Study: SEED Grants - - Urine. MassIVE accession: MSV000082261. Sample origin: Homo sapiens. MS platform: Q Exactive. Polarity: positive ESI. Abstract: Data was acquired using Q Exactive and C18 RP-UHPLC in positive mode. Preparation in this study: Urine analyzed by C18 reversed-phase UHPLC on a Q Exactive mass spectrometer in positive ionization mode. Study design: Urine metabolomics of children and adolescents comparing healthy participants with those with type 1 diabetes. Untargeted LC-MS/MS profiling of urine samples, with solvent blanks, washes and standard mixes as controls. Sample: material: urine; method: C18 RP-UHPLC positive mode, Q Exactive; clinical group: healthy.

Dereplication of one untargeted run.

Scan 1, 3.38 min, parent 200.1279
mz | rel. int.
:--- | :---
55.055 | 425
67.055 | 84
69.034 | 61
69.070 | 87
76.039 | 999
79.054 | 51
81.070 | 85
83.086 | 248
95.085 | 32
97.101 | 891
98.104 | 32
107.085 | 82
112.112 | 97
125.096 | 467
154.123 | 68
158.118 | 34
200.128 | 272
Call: The ion is C10H18NO3+. Class: Carboxylic acids and derivatives. (p = 1.00).
Peaks: 200.128 = C10H18NO3+ precursor; 154.123 = C9H16NO+; 125.096 = C8H13O+; 112.112 = C7H14N+; 107.085 = C8H11+; 97.101 = C7H13+; 83.086 = C6H11+; 81.070 = C6H9+; 79.054 = C6H7+; 76.039 = C2H6NO2+; 69.070 = C5H9+; 69.034 = C4H5O+; 67.055 = C5H7+; 55.055 = C4H7+

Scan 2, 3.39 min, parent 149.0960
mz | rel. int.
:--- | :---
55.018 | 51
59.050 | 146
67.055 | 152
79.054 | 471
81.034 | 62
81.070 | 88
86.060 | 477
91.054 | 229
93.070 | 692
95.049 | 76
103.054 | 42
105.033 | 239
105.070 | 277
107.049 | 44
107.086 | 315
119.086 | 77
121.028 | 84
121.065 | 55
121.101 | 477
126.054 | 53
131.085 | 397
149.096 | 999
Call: The ion is C10H13O+. (p = 1.00).
Peaks: 149.096 = C10H13O+ precursor; 131.085 = C10H11+; 121.101 = C9H13+; 121.065 = C8H9O+; 119.086 = C9H11+; 107.086 = C8H11+; 107.049 = C7H7O+; 105.070 = C8H9+; 105.033 = C7H5O+; 103.054 = C8H7+; 95.049 = C6H7O+; 93.070 = C7H9+; 91.054 = C7H7+; 81.070 = C6H9+; 81.034 = C5H5O+; 79.054 = C6H7+; 67.055 = C5H7+; 59.050 = C3H7O+; 55.018 = C3H3O+

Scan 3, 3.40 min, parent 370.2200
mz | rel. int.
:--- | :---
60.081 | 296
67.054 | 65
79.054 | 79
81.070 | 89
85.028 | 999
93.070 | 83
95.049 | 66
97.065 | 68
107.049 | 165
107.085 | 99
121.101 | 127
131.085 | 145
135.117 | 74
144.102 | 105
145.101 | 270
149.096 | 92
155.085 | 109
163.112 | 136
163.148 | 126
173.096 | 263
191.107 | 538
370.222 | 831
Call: acylcarnitine; CAR 12:3;O2; C19H31NO6; [M+H]+.
Peaks: 370.222 = C19H32NO6+ precursor; 191.107 = C12H15O2+; 173.096 = C12H13O+; 163.148 = C12H19+; 163.112 = C11H15O+; 155.085 = C12H11+; 149.096 = C10H13O+; 145.101 = C11H13+; 144.102 = C7H14NO2+; 135.117 = C10H15+; 131.085 = C10H11+; 121.101 = C9H13+; 107.085 = C8H11+; 107.049 = C7H7O+; 97.065 = C6H9O+; 95.049 = C6H7O+; 93.070 = C7H9+; 85.028 = C4H5O2+; 81.070 = C6H9+; 79.054 = C6H7+; 67.054 = C5H7+; 60.081 = C3H10N+

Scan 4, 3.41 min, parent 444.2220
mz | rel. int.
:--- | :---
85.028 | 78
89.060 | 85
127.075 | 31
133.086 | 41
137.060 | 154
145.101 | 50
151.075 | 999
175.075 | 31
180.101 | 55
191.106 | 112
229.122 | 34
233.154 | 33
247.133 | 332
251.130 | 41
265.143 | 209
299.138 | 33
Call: C21H34NO9+; most likely C21H30O9 as [M+NH4]+. No structure assigned. (p = 0.96).
Peaks: 265.143 = C15H21O4+; 247.133 = C15H19O3+; 191.106 = C12H15O2+; 180.101 = C10H14NO2+; 151.075 = C9H11O2+; 145.101 = C11H13+; 137.060 = C8H9O2+; 133.086 = C6H13O3+; 89.060 = C4H9O2+; 85.028 = C4H5O2+
Structure candidates for C21H30O9 [M+NH4]+, most likely first: gamma-CEHC Glc, Cc1c(OC2OC(CO)C(O)C(O)C2O)cc2c(c1C)OC(C)(CCC(=O)O)CC2, p=37%; something else, p=63%

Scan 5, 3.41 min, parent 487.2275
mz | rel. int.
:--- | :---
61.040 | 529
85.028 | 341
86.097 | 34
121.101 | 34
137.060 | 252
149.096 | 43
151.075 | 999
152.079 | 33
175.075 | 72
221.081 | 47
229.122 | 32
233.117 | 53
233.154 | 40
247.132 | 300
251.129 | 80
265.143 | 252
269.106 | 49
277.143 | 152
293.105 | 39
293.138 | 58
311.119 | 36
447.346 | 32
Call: No annotation.

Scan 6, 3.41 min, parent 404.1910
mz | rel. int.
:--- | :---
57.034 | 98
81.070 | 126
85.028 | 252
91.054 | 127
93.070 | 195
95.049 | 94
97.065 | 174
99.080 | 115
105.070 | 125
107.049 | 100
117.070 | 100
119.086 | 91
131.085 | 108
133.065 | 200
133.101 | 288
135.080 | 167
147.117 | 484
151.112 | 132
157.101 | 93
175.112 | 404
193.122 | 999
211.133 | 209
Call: C18H30NO9+; most likely C18H26O9 as [M+NH4]+. No structure assigned. (p = 0.98).
Peaks: 211.133 = C12H19O3+; 193.122 = C12H17O2+; 175.112 = C12H15O+; 157.101 = C12H13+; 151.112 = C10H15O+; 147.117 = C11H15+; 135.080 = C9H11O+; 133.101 = C10H13+; 133.065 = C9H9O+; 131.085 = C10H11+; 119.086 = C9H11+; 117.070 = C9H9+; 107.049 = C7H7O+; 105.070 = C8H9+; 99.080 = C6H11O+; 97.065 = C6H9O+; 95.049 = C6H7O+; 93.070 = C7H9+; 91.054 = C7H7+; 85.028 = C4H5O2+; 81.070 = C6H9+; 57.034 = C3H5O+

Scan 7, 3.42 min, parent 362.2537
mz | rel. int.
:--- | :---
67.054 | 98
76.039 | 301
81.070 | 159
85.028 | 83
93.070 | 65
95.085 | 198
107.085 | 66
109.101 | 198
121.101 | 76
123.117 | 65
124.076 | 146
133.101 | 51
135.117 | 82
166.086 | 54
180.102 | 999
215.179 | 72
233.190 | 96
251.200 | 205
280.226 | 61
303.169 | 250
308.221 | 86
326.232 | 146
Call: C18H36NO6+; most likely C18H35NO6 as [M+H]+. No structure assigned. (p = 0.92).
Peaks: 326.232 = C18H32NO4+; 308.221 = C18H30NO3+; 280.226 = C17H30NO2+; 251.200 = C16H27O2+; 233.190 = C16H25O+; 215.179 = C16H23+; 180.102 = C10H14NO2+; 166.086 = C9H12NO2+; 135.117 = C10H15+; 133.101 = C10H13+; 124.076 = C7H10NO+; 123.117 = C9H15+; 121.101 = C9H13+; 109.101 = C8H13+; 107.085 = C8H11+; 95.085 = C7H11+; 93.070 = C7H9+; 85.028 = C4H5O2+; 81.070 = C6H9+; 76.039 = C2H6NO2+; 67.054 = C5H7+
Structure candidates for C18H35NO6 [M+H]+, most likely first: O=C(O)CNC(=O)CCCCCCCC(O)C(O)CCCCCCO (in silico), p=15%; something else, p=85%

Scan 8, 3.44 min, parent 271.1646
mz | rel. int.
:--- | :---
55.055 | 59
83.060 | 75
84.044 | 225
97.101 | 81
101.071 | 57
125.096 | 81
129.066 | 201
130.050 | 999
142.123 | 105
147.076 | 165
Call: C13H23N2O4+; most likely C13H22N2O4 as [M+H]+. No structure assigned. Class: Carboxylic acids and derivatives. (p = 0.93).
Peaks: 147.076 = C5H11N2O3+; 142.123 = C8H16NO+; 130.050 = C5H8NO3+; 129.066 = C5H9N2O2+; 125.096 = C8H13O+; 101.071 = C4H9N2O+; 97.101 = C7H13+; 84.044 = C4H6NO+; 83.060 = C4H7N2+; 55.055 = C4H7+

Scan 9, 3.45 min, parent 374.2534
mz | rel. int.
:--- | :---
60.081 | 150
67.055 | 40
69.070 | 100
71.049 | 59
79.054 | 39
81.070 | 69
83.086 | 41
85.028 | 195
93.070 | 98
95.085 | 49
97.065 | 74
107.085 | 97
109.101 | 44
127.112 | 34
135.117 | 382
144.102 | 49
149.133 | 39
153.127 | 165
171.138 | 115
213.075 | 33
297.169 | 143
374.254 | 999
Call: CAR 12:1;O2, C19H35NO6, [M+H]+; acylcarnitine by its class-specific fragments.
Peaks: 374.254 = C19H36NO6+ precursor; 297.169 = C16H25O5+; 171.138 = C10H19O2+; 153.127 = C10H17O+; 149.133 = C11H17+; 144.102 = C7H14NO2+; 135.117 = C10H15+; 127.112 = C8H15O+; 109.101 = C8H13+; 107.085 = C8H11+; 97.065 = C6H9O+; 95.085 = C7H11+; 93.070 = C7H9+; 85.028 = C4H5O2+; 83.086 = C6H11+; 81.070 = C6H9+; 79.054 = C6H7+; 71.049 = C4H7O+; 69.070 = C5H9+; 67.055 = C5H7+; 60.081 = C3H10N+

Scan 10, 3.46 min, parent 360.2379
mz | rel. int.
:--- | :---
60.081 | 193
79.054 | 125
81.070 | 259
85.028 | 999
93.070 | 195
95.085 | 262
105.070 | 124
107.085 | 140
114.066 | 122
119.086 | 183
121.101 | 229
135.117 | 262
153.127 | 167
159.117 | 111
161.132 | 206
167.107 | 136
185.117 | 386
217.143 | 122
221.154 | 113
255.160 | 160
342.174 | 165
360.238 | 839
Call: CAR 11:1;O2, C18H33NO6, [M+H]+; acylcarnitine by its class-specific fragments.
Peaks: 360.238 = C18H34NO6+ precursor; 255.160 = C14H23O4+; 217.143 = C11H21O4+; 185.117 = C10H17O3+; 167.107 = C10H15O2+; 161.132 = C12H17+; 159.117 = C12H15+; 153.127 = C10H17O+; 135.117 = C10H15+; 121.101 = C9H13+; 119.086 = C9H11+; 107.085 = C8H11+; 105.070 = C8H9+; 95.085 = C7H11+; 93.070 = C7H9+; 85.028 = C4H5O2+; 81.070 = C6H9+; 79.054 = C6H7+; 60.081 = C3H10N+

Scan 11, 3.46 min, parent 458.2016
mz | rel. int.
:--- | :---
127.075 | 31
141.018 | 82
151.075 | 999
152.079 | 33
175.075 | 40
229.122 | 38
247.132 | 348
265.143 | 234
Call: C21H32NO10+; most likely C21H28O10 as [M+NH4]+. No structure assigned. Class: Organooxygen compounds. (p = 1.00).
Peaks: 265.143 = C15H21O4+; 247.132 = C15H19O3+; 151.075 = C9H11O2+; 141.018 = C6H5O4+
Structure candidates for C21H28O10 [M+NH4]+, most likely first: gamma-CEHC glucuronide, Cc1c(OC2OC(C(=O)O)C(O)C(O)C2O)cc2c(c1C)OC(C)(CCC(=O)O)CC2, p=45%; something else, p=55%

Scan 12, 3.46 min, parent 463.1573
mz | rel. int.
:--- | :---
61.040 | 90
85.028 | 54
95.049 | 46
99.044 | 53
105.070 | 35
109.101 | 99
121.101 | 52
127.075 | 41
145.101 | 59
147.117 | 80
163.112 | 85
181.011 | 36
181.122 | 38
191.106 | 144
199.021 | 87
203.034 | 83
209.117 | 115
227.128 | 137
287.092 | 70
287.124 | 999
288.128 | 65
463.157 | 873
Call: C21H28NaO10+; most likely C21H28O10 as [M+Na]+. No structure assigned. (p = 0.95).
Peaks: 463.157 = C21H28NaO10+ precursor; 287.124 = C15H20NaO4+; 287.092 = C16H15O5+; 227.128 = C12H19O4+; 209.117 = C12H17O3+; 203.034 = C11H7O4+; 199.021 = C6H8NaO6+; 191.106 = C12H15O2+; 163.112 = C11H15O+; 147.117 = C11H15+; 145.101 = C11H13+; 127.075 = C7H11O2+; 121.101 = C9H13+; 109.101 = C8H13+; 99.044 = C5H7O2+; 95.049 = C6H7O+; 85.028 = C4H5O2+

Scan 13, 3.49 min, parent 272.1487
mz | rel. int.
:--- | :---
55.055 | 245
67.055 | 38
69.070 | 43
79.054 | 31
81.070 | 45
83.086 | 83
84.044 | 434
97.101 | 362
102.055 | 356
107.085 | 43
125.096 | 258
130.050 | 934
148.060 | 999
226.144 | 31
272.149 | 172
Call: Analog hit: 3-hydroxylauroyl glutamic acid | CCCCCCCCCC(O)CC(=O)NC(CCC(=O)O)C(=O)O | [M+H-H2O]+ | delta -56.0626 | -C4H8. 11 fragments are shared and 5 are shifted. That gives C13H22NO5+.
Peaks: 272.149 = C13H22NO5+ precursor; 226.144 = C12H20NO3+; 148.060 = C5H10NO4+; 130.050 = C5H8NO3+; 125.096 = C8H13O+; 107.085 = C8H11+; 102.055 = C4H8NO2+; 97.101 = C7H13+; 84.044 = C4H6NO+; 83.086 = C6H11+; 81.070 = C6H9+; 79.054 = C6H7+; 69.070 = C5H9+; 67.055 = C5H7+; 55.055 = C4H7+

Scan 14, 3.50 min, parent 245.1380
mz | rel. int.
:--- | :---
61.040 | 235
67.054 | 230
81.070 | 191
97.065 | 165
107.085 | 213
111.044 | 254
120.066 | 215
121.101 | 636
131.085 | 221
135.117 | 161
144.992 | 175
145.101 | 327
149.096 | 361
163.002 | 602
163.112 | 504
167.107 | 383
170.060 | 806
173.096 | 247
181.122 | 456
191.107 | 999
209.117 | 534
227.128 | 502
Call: C12H21O5+; most likely C12H20O5 as [M+H]+. No structure assigned. (p = 0.95).
Peaks: 227.128 = C12H19O4+; 209.117 = C12H17O3+; 191.107 = C12H15O2+; 181.122 = C11H17O2+; 173.096 = C12H13O+; 167.107 = C10H15O2+; 163.112 = C11H15O+; 149.096 = C10H13O+; 145.101 = C11H13+; 135.117 = C10H15+; 131.085 = C10H11+; 121.101 = C9H13+; 111.044 = C6H7O2+; 107.085 = C8H11+; 97.065 = C6H9O+; 81.070 = C6H9+; 67.054 = C5H7+
Structure candidates for C12H20O5 [M+H]+, most likely first: 4-Oxododecanedioic acid, O=C(O)CCCCCCCC(=O)CCC(=O)O, p=12%; something else, p=88%

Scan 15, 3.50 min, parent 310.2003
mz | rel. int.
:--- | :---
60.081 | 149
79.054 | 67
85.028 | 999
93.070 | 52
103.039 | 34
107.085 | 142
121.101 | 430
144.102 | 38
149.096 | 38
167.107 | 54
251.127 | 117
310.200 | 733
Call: [M+H]+ of CAR 10:3, C17H27NO4 (rule-based lipid annotation).
Peaks: 310.200 = C17H28NO4+ precursor; 251.127 = C14H19O4+; 167.107 = C10H15O2+; 121.101 = C9H13+; 107.085 = C8H11+; 93.070 = C7H9+; 85.028 = C4H5O2+; 79.054 = C6H7+; 60.081 = C3H10N+

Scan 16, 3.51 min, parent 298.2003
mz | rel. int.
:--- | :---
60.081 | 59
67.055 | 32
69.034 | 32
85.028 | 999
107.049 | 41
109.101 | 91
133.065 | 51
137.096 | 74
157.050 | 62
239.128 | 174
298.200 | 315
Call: CAR 9:2, C16H27NO4, [M+H]+; acylcarnitine by its class-specific fragments.
Peaks: 298.200 = C16H28NO4+ precursor; 239.128 = C13H19O4+; 157.050 = C7H9O4+; 137.096 = C9H13O+; 133.065 = C9H9O+; 109.101 = C8H13+; 107.049 = C7H7O+; 85.028 = C4H5O2+; 60.081 = C3H10N+

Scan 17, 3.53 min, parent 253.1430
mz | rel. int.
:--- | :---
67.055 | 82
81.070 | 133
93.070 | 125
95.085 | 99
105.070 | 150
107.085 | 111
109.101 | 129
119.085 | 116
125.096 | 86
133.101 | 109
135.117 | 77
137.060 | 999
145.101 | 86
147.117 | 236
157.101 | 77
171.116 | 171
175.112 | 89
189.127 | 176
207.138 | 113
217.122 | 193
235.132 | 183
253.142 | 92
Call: The ion is C14H21O4+. (p = 1.00).
Peaks: 253.142 = C14H21O4+ precursor; 235.132 = C14H19O3+; 217.122 = C14H17O2+; 207.138 = C13H19O2+; 189.127 = C13H17O+; 175.112 = C12H15O+; 171.116 = C13H15+; 157.101 = C12H13+; 147.117 = C11H15+; 145.101 = C11H13+; 137.060 = C8H9O2+; 135.117 = C10H15+; 133.101 = C10H13+; 125.096 = C8H13O+; 119.085 = C9H11+; 109.101 = C8H13+; 107.085 = C8H11+; 105.070 = C8H9+; 95.085 = C7H11+; 93.070 = C7H9+; 81.070 = C6H9+; 67.055 = C5H7+

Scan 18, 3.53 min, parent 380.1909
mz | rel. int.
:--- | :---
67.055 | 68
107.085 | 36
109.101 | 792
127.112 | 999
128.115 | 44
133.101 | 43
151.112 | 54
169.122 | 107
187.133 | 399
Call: C16H30NO9+; most likely C16H26O9 as [M+NH4]+. No structure assigned. (p = 0.98).
Peaks: 187.133 = C10H19O3+; 169.122 = C10H17O2+; 151.112 = C10H15O+; 133.101 = C10H13+; 127.112 = C8H15O+; 109.101 = C8H13+; 67.055 = C5H7+

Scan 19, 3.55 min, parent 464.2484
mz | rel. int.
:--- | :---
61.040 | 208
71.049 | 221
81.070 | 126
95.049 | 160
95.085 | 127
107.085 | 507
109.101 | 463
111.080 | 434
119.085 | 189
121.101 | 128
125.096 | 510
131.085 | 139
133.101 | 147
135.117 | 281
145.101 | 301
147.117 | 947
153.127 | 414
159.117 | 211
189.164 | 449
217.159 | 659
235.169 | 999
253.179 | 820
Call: C21H38NO10+; most likely C21H34O10 as [M+NH4]+. No structure assigned. (p = 0.97).
Peaks: 253.179 = C15H25O3+; 235.169 = C15H23O2+; 217.159 = C15H21O+; 189.164 = C14H21+; 159.117 = C12H15+; 153.127 = C10H17O+; 147.117 = C11H15+; 145.101 = C11H13+; 135.117 = C10H15+; 133.101 = C10H13+; 131.085 = C10H11+; 125.096 = C8H13O+; 121.101 = C9H13+; 119.085 = C9H11+; 111.080 = C7H11O+; 109.101 = C8H13+; 107.085 = C8H11+; 95.085 = C7H11+; 95.049 = C6H7O+; 81.070 = C6H9+; 71.049 = C4H7O+

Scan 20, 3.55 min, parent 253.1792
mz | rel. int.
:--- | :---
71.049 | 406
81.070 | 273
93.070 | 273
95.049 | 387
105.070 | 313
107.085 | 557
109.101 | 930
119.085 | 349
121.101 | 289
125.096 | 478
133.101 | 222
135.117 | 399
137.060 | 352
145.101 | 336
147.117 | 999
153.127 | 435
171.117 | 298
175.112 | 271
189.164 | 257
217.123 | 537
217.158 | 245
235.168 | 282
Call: The ion is C15H25O3+. (p = 1.00) Possibly an in-source product of 19.
Peaks: 217.158 = C15H21O+; 189.164 = C14H21+; 175.112 = C12H15O+; 171.117 = C13H15+; 153.127 = C10H17O+; 147.117 = C11H15+; 137.060 = C8H9O2+; 135.117 = C10H15+; 133.101 = C10H13+; 125.096 = C8H13O+; 121.101 = C9H13+; 119.085 = C9H11+; 109.101 = C8H13+; 107.085 = C8H11+; 105.070 = C8H9+; 95.049 = C6H7O+; 93.070 = C7H9+; 81.070 = C6H9+; 71.049 = C4H7O+
